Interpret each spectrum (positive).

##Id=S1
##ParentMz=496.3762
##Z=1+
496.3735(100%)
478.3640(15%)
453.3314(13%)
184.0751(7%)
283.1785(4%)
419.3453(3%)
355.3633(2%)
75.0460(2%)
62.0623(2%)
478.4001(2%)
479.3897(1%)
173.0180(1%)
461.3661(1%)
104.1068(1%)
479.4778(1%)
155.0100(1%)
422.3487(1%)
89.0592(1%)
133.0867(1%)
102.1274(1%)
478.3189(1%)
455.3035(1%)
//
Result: Ion formula C25H55NO6P+; adduct and structure open. Likely class: Glycerophospholipids. Observed at 3.9 min.
Annotated peaks: 104.1068 C5H14NO+; 155.0100 C3H8O5P+; 453.3314 C23H50O6P+ (loss of C2H5N); 478.3640 C25H53NO5P+ (loss of H2O); 496.3735 precursor

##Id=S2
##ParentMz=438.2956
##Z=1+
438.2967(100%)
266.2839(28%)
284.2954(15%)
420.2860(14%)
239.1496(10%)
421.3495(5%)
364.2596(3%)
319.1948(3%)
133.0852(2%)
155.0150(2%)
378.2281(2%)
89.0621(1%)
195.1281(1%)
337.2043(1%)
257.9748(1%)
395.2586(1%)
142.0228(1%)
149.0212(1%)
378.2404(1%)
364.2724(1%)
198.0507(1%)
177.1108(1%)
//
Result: Tentative: LPE O-16:1 (C21H44NO6P, [M+H]+). Compound class: ether lysophosphatidylethanolamine. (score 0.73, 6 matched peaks). Observed at 2.0 min.
Annotated peaks: 266.2839 C18H36N+ (loss of C3H9O6P); 284.2954 C18H38NO+ (loss of C3H7O5P); 364.2596 C18H39NO4P+ (loss of C3H6O2); 420.2860 C21H43NO5P+ (loss of H2O); 438.2967 precursor

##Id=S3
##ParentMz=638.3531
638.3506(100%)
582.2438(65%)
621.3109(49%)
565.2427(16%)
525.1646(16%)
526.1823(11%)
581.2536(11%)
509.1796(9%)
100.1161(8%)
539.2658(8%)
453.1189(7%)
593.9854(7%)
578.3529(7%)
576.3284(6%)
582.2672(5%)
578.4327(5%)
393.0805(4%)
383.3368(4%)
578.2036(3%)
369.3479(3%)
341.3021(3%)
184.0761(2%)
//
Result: No annotation. Observed at 3.0 min.

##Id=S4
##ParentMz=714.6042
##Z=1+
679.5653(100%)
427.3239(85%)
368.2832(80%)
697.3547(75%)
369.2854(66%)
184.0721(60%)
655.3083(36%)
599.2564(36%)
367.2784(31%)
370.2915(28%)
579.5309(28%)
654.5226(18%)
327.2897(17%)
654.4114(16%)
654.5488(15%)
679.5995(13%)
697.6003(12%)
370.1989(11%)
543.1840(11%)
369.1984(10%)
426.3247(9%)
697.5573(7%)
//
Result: Level 4: C45H80NO5+. Observed at 3.2 min.
Annotated peaks: 327.2897 C20H39O3+; 426.3247 C24H44NO5+; 427.3239 C28H43O3+; 579.5309 C37H71O4+ (loss of C8H9NO); 654.5488 C42H72NO4+ (loss of C3H8O); 679.5653 C45H75O4+ (loss of H2O + NH3)

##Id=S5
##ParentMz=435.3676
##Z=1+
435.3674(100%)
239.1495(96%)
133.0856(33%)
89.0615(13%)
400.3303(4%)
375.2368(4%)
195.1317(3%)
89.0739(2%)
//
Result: C24H51O6+; most likely C24H50O6 as [M+H]+. No structure assigned. Observed at 2.6 min.
Annotated peaks: 239.1495 C10H23O6+ (loss of C14H28); 435.3674 precursor
Structure candidates for C24H50O6 [M+H]+, most likely first: CCCCCCCCCCCCCCOCCOCCOCCOCCOCCO, p=44%; CCCCCCCCCCCCC(C)OCCOCCOCCOCCOCCO (in silico), p=5%; other, p=51%

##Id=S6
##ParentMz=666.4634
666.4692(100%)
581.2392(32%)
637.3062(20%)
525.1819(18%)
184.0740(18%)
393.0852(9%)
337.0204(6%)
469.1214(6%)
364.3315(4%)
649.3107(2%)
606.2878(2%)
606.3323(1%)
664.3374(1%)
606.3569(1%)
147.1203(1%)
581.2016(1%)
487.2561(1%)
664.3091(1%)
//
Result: Not annotated. Observed at 2.8 min.

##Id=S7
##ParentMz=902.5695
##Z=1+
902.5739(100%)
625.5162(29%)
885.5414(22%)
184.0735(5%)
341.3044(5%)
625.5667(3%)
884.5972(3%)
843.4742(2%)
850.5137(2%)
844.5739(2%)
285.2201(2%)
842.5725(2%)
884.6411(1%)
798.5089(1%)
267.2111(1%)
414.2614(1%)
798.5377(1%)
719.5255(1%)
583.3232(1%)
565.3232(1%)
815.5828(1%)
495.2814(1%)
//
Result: Tentative composition C47H85NO13P+. This ion alone may not settle the call. Observed at 4.4 min.
Annotated peaks: 184.0735 C5H15NO4P+; 267.2111 C20H27+; 285.2201 C20H29O+; 341.3044 C21H41O3+; 902.5739 precursor

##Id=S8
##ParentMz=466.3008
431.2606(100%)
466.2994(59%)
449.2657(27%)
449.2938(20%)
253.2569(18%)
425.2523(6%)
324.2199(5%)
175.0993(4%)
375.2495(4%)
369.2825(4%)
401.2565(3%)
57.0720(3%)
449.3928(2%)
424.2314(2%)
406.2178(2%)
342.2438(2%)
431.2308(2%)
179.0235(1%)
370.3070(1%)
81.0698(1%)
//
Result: Unassigned. Observed at 3.2 min.

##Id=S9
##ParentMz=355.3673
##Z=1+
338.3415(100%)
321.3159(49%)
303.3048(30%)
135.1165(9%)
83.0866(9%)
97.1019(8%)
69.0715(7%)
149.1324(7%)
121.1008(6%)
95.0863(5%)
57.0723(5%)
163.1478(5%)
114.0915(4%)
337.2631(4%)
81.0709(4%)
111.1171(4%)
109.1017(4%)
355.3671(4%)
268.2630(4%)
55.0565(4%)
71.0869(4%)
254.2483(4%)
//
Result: Tentative composition C22H47N2O+. Observed at 4.6 min.
Annotated peaks: 81.0709 C6H9+; 83.0866 C6H11+; 95.0863 C7H11+; 97.1019 C7H13+; 114.0915 C6H12NO+; 121.1008 C9H13+; 135.1165 C10H15+; 149.1324 C11H17+; 163.1478 C12H19+ (loss of C10H28N2O); 338.3415 C22H44NO+ (loss of NH3); 355.3671 precursor

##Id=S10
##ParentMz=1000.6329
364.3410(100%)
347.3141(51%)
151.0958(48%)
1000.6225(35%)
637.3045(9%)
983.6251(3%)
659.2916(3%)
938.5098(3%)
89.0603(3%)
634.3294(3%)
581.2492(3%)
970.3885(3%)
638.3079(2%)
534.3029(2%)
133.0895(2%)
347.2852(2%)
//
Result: Unknown. Observed at 2.8 min.

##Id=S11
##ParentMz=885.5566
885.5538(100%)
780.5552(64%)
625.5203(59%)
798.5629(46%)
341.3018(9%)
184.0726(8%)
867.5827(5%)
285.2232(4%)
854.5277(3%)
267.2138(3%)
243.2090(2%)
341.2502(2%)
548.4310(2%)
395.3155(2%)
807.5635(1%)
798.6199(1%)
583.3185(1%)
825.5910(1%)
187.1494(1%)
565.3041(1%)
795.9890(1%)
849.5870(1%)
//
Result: Not annotated. Observed at 4.5 min.

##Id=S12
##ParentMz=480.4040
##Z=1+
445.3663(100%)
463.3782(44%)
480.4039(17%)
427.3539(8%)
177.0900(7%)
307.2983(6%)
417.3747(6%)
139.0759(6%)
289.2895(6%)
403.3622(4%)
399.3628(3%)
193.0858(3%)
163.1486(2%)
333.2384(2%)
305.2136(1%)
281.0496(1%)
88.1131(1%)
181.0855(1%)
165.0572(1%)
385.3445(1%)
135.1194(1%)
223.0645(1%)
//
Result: Ion formula C27H55NNaO4+; adduct and structure open. Likely class: Fatty Acyls. This ion alone may not settle the call. Observed at 5.1 min.
Annotated peaks: 139.0759 C8H11O2+; 463.3782 C27H52NaO4+ (loss of NH3); 480.4039 precursor

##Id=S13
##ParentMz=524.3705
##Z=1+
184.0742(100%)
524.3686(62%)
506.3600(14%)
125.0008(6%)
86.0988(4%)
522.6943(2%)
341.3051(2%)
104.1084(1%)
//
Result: Ion formula C26H55NO7P+; adduct and structure open. Likely class: Glycerophospholipids. Observed at 2.2 min.
Annotated peaks: 125.0008 C2H6O4P+; 184.0742 C5H15NO4P+; 506.3600 C26H53NO6P+ (loss of H2O); 524.3686 precursor

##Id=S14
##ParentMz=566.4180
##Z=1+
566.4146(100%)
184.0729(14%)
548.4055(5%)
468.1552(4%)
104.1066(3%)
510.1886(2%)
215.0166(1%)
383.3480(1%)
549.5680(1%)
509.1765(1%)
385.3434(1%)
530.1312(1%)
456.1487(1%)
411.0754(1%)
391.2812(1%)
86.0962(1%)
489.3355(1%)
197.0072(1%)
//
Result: Level 3: LPC 21:0 | C29H60NO7P | [M+H]+. Observed at 3.7 min.
Annotated peaks: 86.0962 C5H12N+; 104.1066 C5H14NO+; 184.0729 C5H15NO4P+; 489.3355 C26H50O6P+ (loss of C3H11NO); 548.4055 C29H59NO6P+ (loss of H2O); 566.4146 precursor

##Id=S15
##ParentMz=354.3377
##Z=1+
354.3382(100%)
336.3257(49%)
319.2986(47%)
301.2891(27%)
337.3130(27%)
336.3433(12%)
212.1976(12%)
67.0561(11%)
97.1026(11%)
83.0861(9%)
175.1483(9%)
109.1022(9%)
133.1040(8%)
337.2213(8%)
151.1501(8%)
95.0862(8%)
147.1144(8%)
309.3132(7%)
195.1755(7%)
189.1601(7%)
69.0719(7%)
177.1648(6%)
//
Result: Ion formula C22H44NO2+; adduct and structure open. Observed at 2.7 min.
Annotated peaks: 83.0861 C6H11+; 95.0862 C7H11+; 97.1026 C7H13+; 109.1022 C8H13+; 175.1483 C13H19+ (loss of C9H25NO2); 177.1648 C13H21+ (loss of C9H23NO2); 195.1755 C13H23O+ (loss of C9H21NO); 301.2891 C22H37+ (loss of 2 H2O + NH3); 309.3132 C21H41O+ (loss of CH3NO); 319.2986 C22H39O+ (loss of H2O + NH3); 336.3257 C22H42NO+ (loss of H2O); 337.3130 C22H41O2+ (loss of NH3); 354.3382 precursor

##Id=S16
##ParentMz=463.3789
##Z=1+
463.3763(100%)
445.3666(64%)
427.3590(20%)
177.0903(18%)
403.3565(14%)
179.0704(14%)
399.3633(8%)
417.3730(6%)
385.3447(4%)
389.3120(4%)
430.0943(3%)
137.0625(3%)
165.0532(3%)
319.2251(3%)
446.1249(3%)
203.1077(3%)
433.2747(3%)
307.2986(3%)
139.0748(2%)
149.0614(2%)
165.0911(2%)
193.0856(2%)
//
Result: Ion formula C29H51O4+; adduct and structure open. Observed at 5.1 min.
Annotated peaks: 177.0903 C11H13O2+; 179.0704 C10H11O3+; 203.1077 C13H15O2+; 307.2986 C21H39O+ (loss of C8H12O3); 319.2251 C20H31O3+ (loss of C9H20O); 385.3447 C27H45O+ (loss of C2H6O3); 399.3633 C28H47O+ (loss of CH2O2 + H2O); 403.3565 C27H47O2+ (loss of C2H4O2); 417.3730 C28H49O2+ (loss of CH2O2); 427.3590 C29H47O2+ (loss of 2 H2O); 445.3666 C29H49O3+ (loss of H2O); 463.3763 precursor

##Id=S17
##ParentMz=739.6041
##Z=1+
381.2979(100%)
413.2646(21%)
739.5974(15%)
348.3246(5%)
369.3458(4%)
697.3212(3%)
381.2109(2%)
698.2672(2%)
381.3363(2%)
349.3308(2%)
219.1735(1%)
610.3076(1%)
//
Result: Ion formula C42H84NaO8+; adduct and structure open. Observed at 3.7 min.

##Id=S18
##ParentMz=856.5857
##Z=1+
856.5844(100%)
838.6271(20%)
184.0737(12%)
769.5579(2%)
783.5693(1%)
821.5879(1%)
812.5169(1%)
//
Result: phosphatidylcholine; PC 42:9; C50H82NO8P; [M+H]+. Only the total of carbons and double bonds is known. Observed at 6.0 min.
Annotated peaks: 184.0737 C5H15NO4P+; 783.5693 C48H80O6P+ (loss of C2H3NO2); 856.5844 precursor

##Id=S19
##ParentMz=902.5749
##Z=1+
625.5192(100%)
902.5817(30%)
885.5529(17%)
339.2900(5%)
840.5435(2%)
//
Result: C47H85NO13P+; most likely C47H81O13P as [M+NH4]+. No structure assigned. Likely class: Glycerophospholipids. Observed at 5.3 min.
Annotated peaks: 339.2900 C21H39O3+; 885.5529 C47H82O13P+ (loss of NH3); 902.5817 precursor

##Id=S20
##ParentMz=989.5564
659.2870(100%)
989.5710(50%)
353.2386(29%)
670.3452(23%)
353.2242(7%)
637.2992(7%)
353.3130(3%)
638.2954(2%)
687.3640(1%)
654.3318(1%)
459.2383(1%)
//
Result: Unassigned. Observed at 2.8 min.

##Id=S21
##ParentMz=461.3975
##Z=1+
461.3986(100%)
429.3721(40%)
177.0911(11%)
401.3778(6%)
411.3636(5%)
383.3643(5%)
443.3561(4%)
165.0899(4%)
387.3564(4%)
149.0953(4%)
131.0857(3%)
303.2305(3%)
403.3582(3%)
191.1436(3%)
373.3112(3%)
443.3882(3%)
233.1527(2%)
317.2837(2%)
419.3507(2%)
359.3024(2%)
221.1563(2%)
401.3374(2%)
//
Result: C30H53O3+; most likely C30H52O3 as [M+H]+. No structure assigned. Observed at 5.2 min.
Annotated peaks: 131.0857 C10H11+; 149.0953 C10H13O+; 165.0899 C10H13O2+; 177.0911 C11H13O2+; 191.1436 C13H19O+; 233.1527 C15H21O2+; 303.2305 C20H31O2+ (loss of C10H22O); 317.2837 C22H37O+ (loss of C8H16O2); 373.3112 C25H41O2+ (loss of C5H12O); 401.3778 C28H49O+ (loss of C2H4O2); 403.3582 C27H47O2+ (loss of C3H6O); 411.3636 C29H47O+ (loss of CH6O2); 419.3507 C27H47O3+ (loss of C3H6); 429.3721 C29H49O2+ (loss of CH4O); 443.3882 C30H51O2+ (loss of H2O); 461.3986 precursor
Structure candidates for C30H52O3 [M+H]+, most likely first: COC12OC(C)(CCCC(C)CCCC(C)CCCC(C)C)CCC1=C(C)C(=O)C(C)=C2C, p=23%; COCc1c(C)c(C)c(O)c2c1OC(C)(CCCC(C)CCCC(C)CCCC(C)C)CC2, p=11%; COCc1c(C)c2c(c(C)c1O)CCC(C)(CCCC(C)CCCC(C)CCCC(C)C)O2, p=6%; COC1Cc2c(C)c(O)c(C)c(C)c2OC1(C)CCCC(C)CCCC(C)CCCC(C)C, p=6%; COC(C)(CCCC(C)CCCC(C)CCCC(C)C)CCC1=C(C)C(=O)C(C)=C(C)C1=O, p=6%; other, p=48%

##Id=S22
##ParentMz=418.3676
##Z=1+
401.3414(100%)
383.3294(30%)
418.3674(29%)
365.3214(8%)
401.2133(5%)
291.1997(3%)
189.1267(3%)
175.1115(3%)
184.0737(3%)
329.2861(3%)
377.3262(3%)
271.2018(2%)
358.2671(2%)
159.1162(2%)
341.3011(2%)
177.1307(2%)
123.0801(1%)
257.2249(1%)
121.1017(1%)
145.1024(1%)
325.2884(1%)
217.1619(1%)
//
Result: Ion formula C27H48NO2+; adduct and structure open. Likely class: Steroids and steroid derivatives. Observed at 4.2 min.
Annotated peaks: 365.3214 C27H41+ (loss of 2 H2O + NH3); 383.3294 C27H43O+ (loss of H2O + NH3); 401.3414 C27H45O2+ (loss of NH3); 418.3674 precursor

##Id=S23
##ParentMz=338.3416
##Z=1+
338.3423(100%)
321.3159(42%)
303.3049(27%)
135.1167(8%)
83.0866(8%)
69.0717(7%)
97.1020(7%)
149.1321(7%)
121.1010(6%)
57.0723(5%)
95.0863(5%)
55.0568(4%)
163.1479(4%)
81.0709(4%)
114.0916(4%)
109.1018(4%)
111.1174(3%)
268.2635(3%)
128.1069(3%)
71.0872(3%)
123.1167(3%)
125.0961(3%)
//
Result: Lipid FA 22:1 amide (C22H43NO, [M+H]+), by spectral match. Class: fatty acid amide. Observed at 4.5 min.
Annotated peaks: 81.0709 C6H9+; 83.0866 C6H11+; 95.0863 C7H11+; 97.1020 C7H13+; 109.1018 C8H13+; 111.1174 C8H15+; 114.0916 C6H12NO+; 121.1010 C9H13+; 123.1167 C9H15+; 125.0961 C8H13O+; 128.1069 C7H14NO+; 135.1167 C10H15+; 149.1321 C11H17+ (loss of C11H27NO); 163.1479 C12H19+ (loss of C10H25NO); 303.3049 C22H39+ (loss of H2O + NH3); 321.3159 C22H41O+ (loss of NH3); 338.3423 precursor

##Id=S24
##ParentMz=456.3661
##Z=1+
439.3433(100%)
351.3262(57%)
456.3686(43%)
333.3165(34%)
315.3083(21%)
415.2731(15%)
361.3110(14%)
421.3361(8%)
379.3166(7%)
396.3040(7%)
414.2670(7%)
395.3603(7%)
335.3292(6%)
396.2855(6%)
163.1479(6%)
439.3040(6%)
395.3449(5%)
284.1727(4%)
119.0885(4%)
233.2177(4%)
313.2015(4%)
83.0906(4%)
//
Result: C26H50NO5+; most likely C26H46O5 as [M+NH4]+. No structure assigned. Observed at 4.1 min.
Annotated peaks: 163.1479 C12H19+; 313.2015 C17H29O5+ (loss of C9H21N); 333.3165 C23H41O+ (loss of C3H9NO4); 335.3292 C23H43O+ (loss of C3H7NO4); 351.3262 C23H43O2+ (loss of C3H7NO3); 361.3110 C24H41O2+ (loss of C2H9NO3); 439.3433 C26H47O5+ (loss of NH3); 456.3686 precursor
Structure candidates for C26H46O5 [M+NH4]+, most likely first: CCCCCCCCCCCCCCCCCC=C1CC(CO)(COC(C)=O)OC1=O, p=46%; other, p=54%

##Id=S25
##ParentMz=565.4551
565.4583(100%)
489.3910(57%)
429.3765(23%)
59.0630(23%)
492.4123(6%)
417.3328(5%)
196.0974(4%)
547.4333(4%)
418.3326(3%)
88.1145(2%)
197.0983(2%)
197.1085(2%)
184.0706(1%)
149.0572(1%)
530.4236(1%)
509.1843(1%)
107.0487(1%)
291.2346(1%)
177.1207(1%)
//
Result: Unknown. Observed at 5.7 min.

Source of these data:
Organism: Rattus norvegicus
Method: reversed phase LC-QTOF
Time: 52 weeks of diet
Feeding state: Fed
Material: plasma
Treatment: caloric restriction 40%
Genotype: high capacity runner
Dataset: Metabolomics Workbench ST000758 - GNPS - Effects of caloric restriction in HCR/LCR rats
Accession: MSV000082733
